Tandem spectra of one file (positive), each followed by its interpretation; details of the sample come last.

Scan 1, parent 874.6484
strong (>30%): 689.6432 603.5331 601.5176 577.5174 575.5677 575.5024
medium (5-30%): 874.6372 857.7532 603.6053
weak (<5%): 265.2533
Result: Lipid: PS 42:1 (C48H92NO10P, [M+H]+). Sum composition; the individual chains are not resolved. RT = 11.5 min.
Annotated peaks: 575.5024 = C37H67O4+; 577.5174 = C37H69O4+; 601.5176 = C39H69O4+; 603.5331 = C39H71O4+

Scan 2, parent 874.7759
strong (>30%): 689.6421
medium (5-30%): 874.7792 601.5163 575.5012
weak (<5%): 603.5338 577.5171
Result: Likely formula C55H100O6 ([M+NH4]+, ion C55H104NO6+). RT = 17.7 min.
Annotated peaks: 575.5012 = C37H67O4+; 577.5171 = C37H69O4+; 603.5338 = C39H71O4+; 689.6421 = C45H85O4+; 874.7792 = C55H104NO6+ precursor

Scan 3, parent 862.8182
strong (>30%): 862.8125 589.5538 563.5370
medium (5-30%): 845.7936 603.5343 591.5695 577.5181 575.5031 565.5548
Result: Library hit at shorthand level: TG O-52:2 | C55H104O5 | [M+NH4]+. Only the total of carbons and double bonds is known. RT = 11.0 min.
Annotated peaks: 565.5548 = C37H73O3+; 577.5181 = C37H69O4+; 589.5538 = C39H73O3+; 591.5695 = C39H75O3+

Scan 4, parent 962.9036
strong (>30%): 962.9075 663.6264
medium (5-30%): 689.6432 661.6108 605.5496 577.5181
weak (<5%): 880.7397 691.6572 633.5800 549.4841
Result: Lipid: TG 58:1 (C61H116O6, [M+NH4]+). RT = 11.6 min.
Annotated peaks: 577.5181 = C37H69O4+; 605.5496 = C39H73O4+; 633.5800 = C41H77O4+; 661.6108 = C43H81O4+; 663.6264 = C43H83O4+; 689.6432 = C45H85O4+; 691.6572 = C45H87O4+; 962.9075 = C61H120NO6+ precursor

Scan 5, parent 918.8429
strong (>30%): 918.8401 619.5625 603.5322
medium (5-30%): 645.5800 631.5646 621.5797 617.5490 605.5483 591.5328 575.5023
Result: Level 3: TG 55:2 | C58H108O6 | [M+NH4]+. RT = 11.0 min.
Annotated peaks: 575.5023 = C37H67O4+; 591.5328 = C38H71O4+; 603.5322 = C39H71O4+; 605.5483 = C39H73O4+; 617.5490 = C40H73O4+; 621.5797 = C40H77O4+; 631.5646 = C41H75O4+; 645.5800 = C42H77O4+

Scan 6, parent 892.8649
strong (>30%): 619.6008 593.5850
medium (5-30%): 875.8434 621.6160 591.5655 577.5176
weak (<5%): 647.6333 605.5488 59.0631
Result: Best ion formula, uncertain: C57H114NO5+. RT = 11.5 min.
Annotated peaks: 593.5850 = C39H77O3+; 619.6008 = C41H79O3+; 621.6160 = C41H81O3+; 875.8434 = C57H111O5+ loss of NH3

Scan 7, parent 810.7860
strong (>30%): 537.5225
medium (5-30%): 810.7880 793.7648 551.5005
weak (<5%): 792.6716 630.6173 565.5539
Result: Best ion formula, uncertain: C51H104NO5+. RT = 11.0 min.
Annotated peaks: 537.5225 = C35H69O3+; 565.5539 = C37H73O3+; 793.7648 = C51H101O5+ loss of NH3; 810.7880 = C51H104NO5+ precursor

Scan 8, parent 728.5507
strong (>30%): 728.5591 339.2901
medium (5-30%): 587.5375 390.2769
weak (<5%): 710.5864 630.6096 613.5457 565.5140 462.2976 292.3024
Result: Likely formula C41H78NO7P ([M+H]+, ion C41H79NO7P+). RT = 16.7 min.
Annotated peaks: 339.2901 = C21H39O3+; 390.2769 = C20H41NO4P+; 462.2976 = C23H45NO6P+; 728.5591 = C41H79NO7P+ precursor

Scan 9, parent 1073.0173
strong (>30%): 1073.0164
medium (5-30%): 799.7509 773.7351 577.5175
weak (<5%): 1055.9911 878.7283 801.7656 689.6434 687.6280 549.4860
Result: Best ion formula, uncertain: C69H134NO6+. RT = 12.6 min.
Annotated peaks: 687.6280 = C45H83O4+; 689.6434 = C45H85O4+; 773.7351 = C51H97O4+; 799.7509 = C53H99O4+; 1055.9911 = C69H131O6+ loss of NH3; 1073.0164 = C69H134NO6+ precursor

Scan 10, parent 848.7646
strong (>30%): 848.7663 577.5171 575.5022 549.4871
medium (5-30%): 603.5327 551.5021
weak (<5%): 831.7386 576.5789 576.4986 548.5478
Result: triacylglycerol; TG 50:2; C53H98O6; [M+NH4]+. RT = 11.3 min.
Annotated peaks: 549.4871 = C35H65O4+; 551.5021 = C35H67O4+; 575.5022 = C37H67O4+; 576.4986 = C36H66NO4+; 577.5171 = C37H69O4+; 603.5327 = C39H71O4+; 848.7663 = C53H102NO6+ precursor

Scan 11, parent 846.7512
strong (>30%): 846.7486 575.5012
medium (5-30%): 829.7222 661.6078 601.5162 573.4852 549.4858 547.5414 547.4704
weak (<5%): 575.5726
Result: [M+NH4]+ of TG 50:3, C53H96O6 (rule-based lipid annotation). Sum composition; the individual chains are not resolved. RT = 11.2 min.
Annotated peaks: 547.4704 = C35H63O4+; 549.4858 = C35H65O4+; 575.5012 = C37H67O4+; 846.7486 = C53H100NO6+ precursor

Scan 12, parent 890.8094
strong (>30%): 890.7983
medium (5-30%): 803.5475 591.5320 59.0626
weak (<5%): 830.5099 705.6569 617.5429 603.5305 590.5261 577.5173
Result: triacylglycerol; TG 53:2; C56H104O6; [M+NH4]+. RT = 15.4 min.
Annotated peaks: 577.5173 = C37H69O4+; 617.5429 = C39H71NO4+•

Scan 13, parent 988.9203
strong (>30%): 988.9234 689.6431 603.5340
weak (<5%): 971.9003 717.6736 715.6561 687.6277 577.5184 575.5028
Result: [M+NH4]+ of TG 60:2, C63H118O6 (rule-based lipid annotation). Only the total of carbons and double bonds is known. RT = 11.6 min.
Annotated peaks: 577.5184 = C37H69O4+; 603.5340 = C39H71O4+; 689.6431 = C45H85O4+; 717.6736 = C47H89O4+; 988.9234 = C63H122NO6+ precursor

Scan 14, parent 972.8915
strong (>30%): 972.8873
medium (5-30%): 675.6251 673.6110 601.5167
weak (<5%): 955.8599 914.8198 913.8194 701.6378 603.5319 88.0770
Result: [M+NH4]+ of TG 59:3, C62H114O6 (rule-based lipid annotation). RT = 11.3 min.
Annotated peaks: 88.0770 = C4H10NO+; 601.5167 = C39H69O4+; 673.6110 = C44H81O4+; 913.8194 = C59H109O6+ loss of C3H9N; 972.8873 = C62H118NO6+ precursor

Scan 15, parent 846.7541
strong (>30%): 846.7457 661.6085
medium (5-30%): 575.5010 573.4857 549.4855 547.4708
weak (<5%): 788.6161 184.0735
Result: Level 3: TG 50:3 | C53H96O6 | [M+NH4]+. RT = 15.5 min.
Annotated peaks: 547.4708 = C35H63O4+; 549.4855 = C35H65O4+; 573.4857 = C37H65O4+; 575.5010 = C37H67O4+

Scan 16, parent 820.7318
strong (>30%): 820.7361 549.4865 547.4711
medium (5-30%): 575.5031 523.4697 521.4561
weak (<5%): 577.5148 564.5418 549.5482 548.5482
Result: Level 3: TG 48:2 | C51H94O6 | [M+NH4]+. RT = 11.0 min.
Annotated peaks: 521.4561 = C33H61O4+; 547.4711 = C35H63O4+; 549.4865 = C35H65O4+; 575.5031 = C37H67O4+; 820.7361 = C51H98NO6+ precursor

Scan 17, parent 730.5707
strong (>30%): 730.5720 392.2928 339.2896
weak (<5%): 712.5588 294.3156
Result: Ion formula C41H81NO7P+; adduct and structure open. RT = 11.1 min.
Annotated peaks: 294.3156 = C20H40N+; 339.2896 = C21H39O3+; 392.2928 = C20H43NO4P+; 730.5720 = C41H81NO7P+ precursor

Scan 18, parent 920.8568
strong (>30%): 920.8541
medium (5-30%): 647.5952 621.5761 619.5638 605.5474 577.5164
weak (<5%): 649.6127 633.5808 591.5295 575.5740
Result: triacylglycerol; TG 55:1; C58H110O6; [M+NH4]+. Sum composition; the individual chains are not resolved. RT = 11.2 min.
Annotated peaks: 575.5740 = C39H75O2+; 619.5638 = C40H75O4+; 633.5808 = C41H77O4+; 647.5952 = C42H79O4+; 649.6127 = C42H81O4+

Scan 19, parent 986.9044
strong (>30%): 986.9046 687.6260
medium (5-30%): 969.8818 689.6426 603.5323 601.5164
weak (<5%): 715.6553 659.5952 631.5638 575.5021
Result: triacylglycerol; TG 60:3; C63H116O6; [M+NH4]+. Sum composition; the individual chains are not resolved. RT = 11.4 min.
Annotated peaks: 575.5021 = C37H67O4+; 603.5323 = C39H71O4+; 631.5638 = C41H75O4+; 659.5952 = C43H79O4+; 687.6260 = C45H83O4+; 689.6426 = C45H85O4+; 969.8818 = C63H117O6+ loss of NH3; 986.9046 = C63H120NO6+ precursor

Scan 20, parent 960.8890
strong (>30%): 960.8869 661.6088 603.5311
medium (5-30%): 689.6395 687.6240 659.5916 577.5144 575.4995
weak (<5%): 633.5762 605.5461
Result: Lipid: TG 58:2 (C61H114O6, [M+NH4]+). Sum composition; the individual chains are not resolved. RT = 11.4 min

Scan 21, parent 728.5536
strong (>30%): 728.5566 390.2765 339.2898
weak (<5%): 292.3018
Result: Likely formula C41H78NO7P ([M+H]+, ion C41H79NO7P+). RT = 10.8 min.
Annotated peaks: 339.2898 = C21H39O3+; 390.2765 = C20H41NO4P+; 728.5566 = C41H79NO7P+ precursor

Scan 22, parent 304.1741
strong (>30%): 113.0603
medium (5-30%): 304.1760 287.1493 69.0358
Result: Ion formula C14H26NO6+; adduct and structure open. RT = 11.8 min.
Annotated peaks: 113.0603 = C6H9O2+; 287.1493 = C14H23O6+ loss of NH3; 304.1760 = C14H26NO6+ precursor

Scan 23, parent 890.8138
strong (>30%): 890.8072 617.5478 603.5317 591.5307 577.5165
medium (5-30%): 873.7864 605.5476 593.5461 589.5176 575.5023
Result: triacylglycerol; TG 53:2; C56H104O6; [M+NH4]+. Sum composition; the individual chains are not resolved. RT = 10.8 min.
Annotated peaks: 575.5023 = C37H67O4+; 589.5176 = C38H69O4+; 617.5478 = C40H73O4+

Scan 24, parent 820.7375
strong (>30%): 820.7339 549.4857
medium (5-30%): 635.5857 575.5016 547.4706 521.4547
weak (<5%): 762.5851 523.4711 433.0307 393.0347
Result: Lipid: TG 48:2 (C51H94O6, [M+NH4]+). RT = 13.4 min.
Annotated peaks: 521.4547 = C33H61O4+; 523.4711 = C33H63O4+; 547.4706 = C35H63O4+; 549.4857 = C35H65O4+; 575.5016 = C37H67O4+; 820.7339 = C51H98NO6+ precursor

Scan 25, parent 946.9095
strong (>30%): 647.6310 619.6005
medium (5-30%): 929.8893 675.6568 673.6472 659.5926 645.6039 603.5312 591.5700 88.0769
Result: Likely formula C61H116O5 ([M+NH4]+, ion C61H120NO5+). Class: Glycerolipids. RT = 11.9 min.
Annotated peaks: 591.5700 = C39H75O3+; 619.6005 = C41H79O3+; 647.6310 = C43H83O3+; 673.6472 = C45H85O3+; 929.8893 = C61H117O5+ loss of NH3

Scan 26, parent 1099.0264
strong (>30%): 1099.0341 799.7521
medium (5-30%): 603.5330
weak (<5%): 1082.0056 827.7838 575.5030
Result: Likely formula C71H132O6 ([M+NH4]+, ion C71H136NO6+). Class: Glycerolipids. RT = 12.7 min.
Annotated peaks: 799.7521 = C53H99O4+; 827.7838 = C55H103O4+; 1082.0056 = C71H133O6+ loss of NH3; 1099.0341 = C71H136NO6+ precursor

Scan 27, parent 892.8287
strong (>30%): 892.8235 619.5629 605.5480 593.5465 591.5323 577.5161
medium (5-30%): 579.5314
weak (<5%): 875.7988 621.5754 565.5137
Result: triacylglycerol; TG 53:1; C56H106O6; [M+NH4]+. Only the total of carbons and double bonds is known. RT = 11.0 min.
Annotated peaks: 591.5323 = C38H71O4+; 605.5480 = C39H73O4+

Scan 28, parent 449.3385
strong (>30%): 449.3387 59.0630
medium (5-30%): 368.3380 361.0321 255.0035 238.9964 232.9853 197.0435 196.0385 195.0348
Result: Not annotated. RT = 15.8 min

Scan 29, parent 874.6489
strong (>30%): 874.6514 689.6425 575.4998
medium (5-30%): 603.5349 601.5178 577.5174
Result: PS 42:1, C48H92NO10P, [M+H]+; phosphatidylserine by its class-specific fragments. RT = 15.7 min.
Annotated peaks: 577.5174 = C37H69O4+; 601.5178 = C39H69O4+; 603.5349 = C39H71O4+; 874.6514 = C48H93NO10P+ precursor

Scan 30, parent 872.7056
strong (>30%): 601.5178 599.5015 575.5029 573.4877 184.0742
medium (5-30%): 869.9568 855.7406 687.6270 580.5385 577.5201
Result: [M+H]+ of PC 42:1, C50H98NO8P (rule-based lipid annotation). RT = 11.0 min.
Annotated peaks: 184.0742 = C5H15NO4P+; 575.5029 = C37H67O4+; 577.5201 = C37H69O4+; 687.6270 = C45H83O4+

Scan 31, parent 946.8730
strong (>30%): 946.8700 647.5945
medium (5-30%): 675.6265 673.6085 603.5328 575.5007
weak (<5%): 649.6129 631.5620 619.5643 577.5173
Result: Lipid: TG 57:2 (C60H112O6, [M+NH4]+). RT = 11.2 min.
Annotated peaks: 577.5173 = C37H69O4+; 603.5328 = C39H71O4+; 619.5643 = C40H75O4+; 647.5945 = C42H79O4+; 649.6129 = C42H81O4+; 675.6265 = C44H83O4+

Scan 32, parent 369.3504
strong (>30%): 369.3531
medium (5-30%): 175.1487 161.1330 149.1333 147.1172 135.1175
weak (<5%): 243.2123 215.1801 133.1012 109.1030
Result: Ion formula C27H45+; adduct and structure open. RT = 11.2 min.
Annotated peaks: 133.1012 = C10H13+; 135.1175 = C10H15+; 147.1172 = C11H15+; 149.1333 = C11H17+; 161.1330 = C12H17+; 175.1487 = C13H19+; 215.1801 = C16H23+; 243.2123 = C18H27+; 369.3531 = C27H45+ precursor

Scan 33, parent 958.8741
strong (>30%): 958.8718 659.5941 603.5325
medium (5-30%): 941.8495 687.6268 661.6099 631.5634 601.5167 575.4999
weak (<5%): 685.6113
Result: [M+NH4]+ of TG 58:3, C61H112O6 (rule-based lipid annotation). RT = 11.2 min.
Annotated peaks: 601.5167 = C39H69O4+; 603.5325 = C39H71O4+; 631.5634 = C41H75O4+; 685.6113 = C45H81O4+; 687.6268 = C45H83O4+; 941.8495 = C61H113O6+ loss of NH3; 958.8718 = C61H116NO6+ precursor

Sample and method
Organism or sample type: Mus musculus
Genotype: wild type
Time: 36 weeks of age
Strain: BTBR
Method: QTOF positive mode
Treatment: control diet
Material: sciatic nerve
Title: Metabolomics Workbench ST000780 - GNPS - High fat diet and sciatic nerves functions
